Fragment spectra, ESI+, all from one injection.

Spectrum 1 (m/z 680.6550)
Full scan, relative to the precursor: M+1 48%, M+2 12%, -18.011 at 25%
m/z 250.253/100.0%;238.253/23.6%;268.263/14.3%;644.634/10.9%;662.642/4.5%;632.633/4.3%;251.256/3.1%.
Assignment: Composition C43H86NO4+; not identified further. Elutes at 19.0 min. Collision energy 30.
Peaks:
  662.642 = C43H84NO3+ (H2O lost)
  644.634 = C43H82NO2+ (2 H2O lost)
  632.633 = C42H82NO2+ (CH4O2 lost)
  268.263 = C17H34NO+
  250.253 = C17H32N+
  238.253 = C16H32N+

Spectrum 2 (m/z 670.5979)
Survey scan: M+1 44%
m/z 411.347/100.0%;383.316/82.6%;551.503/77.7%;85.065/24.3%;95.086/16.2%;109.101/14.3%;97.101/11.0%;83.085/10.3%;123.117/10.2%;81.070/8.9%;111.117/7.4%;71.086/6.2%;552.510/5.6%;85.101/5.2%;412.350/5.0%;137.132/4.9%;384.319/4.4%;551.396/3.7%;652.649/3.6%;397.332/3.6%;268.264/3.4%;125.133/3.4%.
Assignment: Ion formula probably C40H80NO6+. Elutes at 18.8 min. Collision energy 30.
Peaks:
  551.503 = C35H67O4+ (C5H13NO2 lost)
  411.347 = C25H47O4+
  383.316 = C23H43O4+
  137.132 = C10H17+
  123.117 = C9H15+
  111.117 = C8H15+
  109.101 = C8H13+
  97.101 = C7H13+
  95.086 = C7H11+
  85.101 = C6H13+
  85.065 = C5H9O+
  83.085 = C6H11+
  81.070 = C6H9+
  71.086 = C5H11+

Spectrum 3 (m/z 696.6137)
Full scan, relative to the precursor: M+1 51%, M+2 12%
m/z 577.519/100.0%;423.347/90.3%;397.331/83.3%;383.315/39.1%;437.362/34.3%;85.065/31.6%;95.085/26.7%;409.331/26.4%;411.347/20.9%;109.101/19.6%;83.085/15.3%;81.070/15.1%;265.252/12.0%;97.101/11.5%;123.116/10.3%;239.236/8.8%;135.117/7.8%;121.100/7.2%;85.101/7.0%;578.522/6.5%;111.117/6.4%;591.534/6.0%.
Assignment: Lipid: TG 39:1 (C42H78O6, [M+NH4]+). Elutes at 19.1 min. Collision energy 30.
Peaks:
  591.534 = C38H71O4+ (C4H11NO2 lost)
  577.519 = C37H69O4+ (C5H13NO2 lost)
  437.362 = C27H49O4+
  423.347 = C26H47O4+
  411.347 = C25H47O4+
  409.331 = C25H45O4+
  397.331 = C24H45O4+
  383.315 = C23H43O4+
  265.252 = C18H33O+
  239.236 = C16H31O+
  135.117 = C10H15+
  123.116 = C9H15+
  121.100 = C9H13+
  111.117 = C8H15+
  109.101 = C8H13+
  97.101 = C7H13+
  95.085 = C7H11+
  85.101 = C6H13+
  85.065 = C5H9O+
  83.085 = C6H11+
  81.070 = C6H9+

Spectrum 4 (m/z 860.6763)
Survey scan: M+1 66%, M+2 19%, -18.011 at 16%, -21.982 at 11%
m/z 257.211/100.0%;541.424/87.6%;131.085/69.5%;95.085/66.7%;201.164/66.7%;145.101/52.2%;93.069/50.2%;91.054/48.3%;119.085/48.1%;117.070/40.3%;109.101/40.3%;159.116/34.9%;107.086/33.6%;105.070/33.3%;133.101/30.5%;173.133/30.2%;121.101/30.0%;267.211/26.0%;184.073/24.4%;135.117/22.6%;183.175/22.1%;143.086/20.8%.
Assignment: Ion C55H90NO6+, likely [M+NH4]+ of C55H86O6; structure open. Class: Glycerolipids. Elutes at 18.9 min. Collision energy 30.
Peaks:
  541.424 = C35H57O4+
  267.211 = C20H27+
  257.211 = C15H29O3+
  201.164 = C15H21+
  184.073 = C9H12O4+•
  173.133 = C13H17+
  159.116 = C12H15+
  145.101 = C11H13+
  143.086 = C11H11+
  135.117 = C10H15+
  133.101 = C10H13+
  131.085 = C10H11+
  121.101 = C9H13+
  119.085 = C9H11+
  117.070 = C9H9+
  109.101 = C8H13+
  107.086 = C8H11+
  105.070 = C8H9+
  95.085 = C7H11+
  93.069 = C7H9+
  91.054 = C7H7+

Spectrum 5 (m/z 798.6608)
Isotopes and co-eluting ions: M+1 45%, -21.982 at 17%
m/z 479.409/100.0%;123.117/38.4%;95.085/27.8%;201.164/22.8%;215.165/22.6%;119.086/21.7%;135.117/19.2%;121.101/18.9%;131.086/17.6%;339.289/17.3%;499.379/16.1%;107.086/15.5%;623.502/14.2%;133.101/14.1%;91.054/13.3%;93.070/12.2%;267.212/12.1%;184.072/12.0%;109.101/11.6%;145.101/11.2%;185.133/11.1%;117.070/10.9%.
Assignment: Level 3: TG 47:6 | C50H84O6 | [M+NH4]+. Only the total of carbons and double bonds is known. Elutes at 19.0 min. Collision energy 30.
Peaks:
  623.502 = C41H67O4+ (C9H21NO2 lost)
  479.409 = C30H55O4+
  339.289 = C21H39O3+
  215.165 = C12H23O3+
  201.164 = C15H21+
  185.133 = C14H17+
  145.101 = C11H13+
  135.117 = C10H15+
  133.101 = C10H13+
  131.086 = C10H11+
  123.117 = C9H15+
  121.101 = C9H13+
  119.086 = C9H11+
  117.070 = C9H9+
  109.101 = C8H13+
  107.086 = C8H11+
  95.085 = C7H11+
  93.070 = C7H9+
  91.054 = C7H7+

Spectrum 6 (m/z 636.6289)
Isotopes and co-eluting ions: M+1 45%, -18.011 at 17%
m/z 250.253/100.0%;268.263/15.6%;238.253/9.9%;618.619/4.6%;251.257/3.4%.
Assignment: Composition C41H82NO3+; not identified further. Class: Sphingolipids. Elutes at 18.8 min. Collision energy 30.
Peaks:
  618.619 = C41H80NO2+ (H2O lost)
  268.263 = C17H34NO+
  250.253 = C17H32N+
  238.253 = C16H32N+

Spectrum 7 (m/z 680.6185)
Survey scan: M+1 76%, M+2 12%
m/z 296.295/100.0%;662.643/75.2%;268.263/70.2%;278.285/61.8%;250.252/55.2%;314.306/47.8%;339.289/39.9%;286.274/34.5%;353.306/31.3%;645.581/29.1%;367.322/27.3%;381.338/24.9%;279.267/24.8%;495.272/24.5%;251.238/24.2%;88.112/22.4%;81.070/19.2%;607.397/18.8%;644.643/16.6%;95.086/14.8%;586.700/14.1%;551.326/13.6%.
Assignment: Composition C42H82NO5+; not identified further. Elutes at 18.8 min. Collision energy 30.
Peaks:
  645.581 = C42H77O4+ (H2O + NH3 lost)
  367.322 = C26H41N+•
  353.306 = C25H39N+•
  339.289 = C21H39O3+
  296.295 = C19H38NO+
  286.274 = C17H36NO2+
  279.267 = C19H35O+
  268.263 = C17H34NO+
  250.252 = C17H32N+
  95.086 = C7H11+
  81.070 = C6H9+

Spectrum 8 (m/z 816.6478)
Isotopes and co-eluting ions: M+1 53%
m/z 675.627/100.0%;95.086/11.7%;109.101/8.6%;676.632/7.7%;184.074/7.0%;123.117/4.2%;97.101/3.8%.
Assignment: Composition C46H91NO8P+; not identified further. Class: Glycerophospholipids. Elutes at 18.7 min. Collision energy 30.
Peaks:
  675.627 = C44H83O4+ (C2H8NO4P lost)
  184.074 = C5H15NO4P+
  123.117 = C9H15+
  109.101 = C8H13+
  95.086 = C7H11+

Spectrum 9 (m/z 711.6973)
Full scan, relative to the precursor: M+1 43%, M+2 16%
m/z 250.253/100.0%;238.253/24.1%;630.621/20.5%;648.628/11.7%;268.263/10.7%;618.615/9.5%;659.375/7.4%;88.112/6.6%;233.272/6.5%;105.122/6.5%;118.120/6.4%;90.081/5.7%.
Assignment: Ion C44H91N2O4+, likely [M+NH4]+ of C44H87NO4; structure open. Class: Sphingolipids. Elutes at 18.7 min. Collision energy 30.
Peaks:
  648.628 = C42H82NO3+ (C2H9NO lost)
  268.263 = C17H34NO+
  250.253 = C17H32N+
  238.253 = C16H32N+
  88.112 = C5H14N+

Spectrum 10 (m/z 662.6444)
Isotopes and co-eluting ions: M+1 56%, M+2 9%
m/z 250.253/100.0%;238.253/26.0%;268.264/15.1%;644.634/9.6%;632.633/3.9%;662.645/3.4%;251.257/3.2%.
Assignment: Composition C43H84NO3+; not identified further. Class: Sphingolipids. Elutes at 19.0 min. Collision energy 30.
Peaks:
  662.645 = C43H84NO3+ precursor
  644.634 = C43H82NO2+ (H2O lost)
  268.264 = C17H34NO+
  250.253 = C17H32N+
  238.253 = C16H32N+

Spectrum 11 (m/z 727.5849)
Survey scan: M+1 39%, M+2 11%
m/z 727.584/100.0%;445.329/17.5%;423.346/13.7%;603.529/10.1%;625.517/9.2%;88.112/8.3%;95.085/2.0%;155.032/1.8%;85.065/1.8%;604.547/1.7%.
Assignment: Ion formula probably C44H80NaO6+. Elutes at 19.0 min. Collision energy 30.
Peaks:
  727.584 = C44H80NaO6+ precursor
  445.329 = C28H45O4+
  423.346 = C26H47O4+
  95.085 = C7H11+
  85.065 = C5H9O+

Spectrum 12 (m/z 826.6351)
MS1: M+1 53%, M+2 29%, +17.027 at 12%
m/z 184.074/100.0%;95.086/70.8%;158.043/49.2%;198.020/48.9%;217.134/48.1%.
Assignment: The ion is best explained as C47H89NO8P+. Elutes at 18.9 min. Collision energy 30.
Peaks:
  184.074 = C5H15NO4P+
  95.086 = C7H11+

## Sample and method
Sample origin: Caenorhabditis elegans
MS platform: Thermo Orbitrap ID-X Tribrid
Study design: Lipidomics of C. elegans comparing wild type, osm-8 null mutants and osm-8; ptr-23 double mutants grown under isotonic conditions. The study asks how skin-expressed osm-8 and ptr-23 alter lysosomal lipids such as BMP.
Method: positive mode lipidomics, C18
Medium: NGM plates with OP50, 51 mM NaCl
Time: day 1 adult
Genotype: wild type
Material: whole worms (day 1 adults)
Title: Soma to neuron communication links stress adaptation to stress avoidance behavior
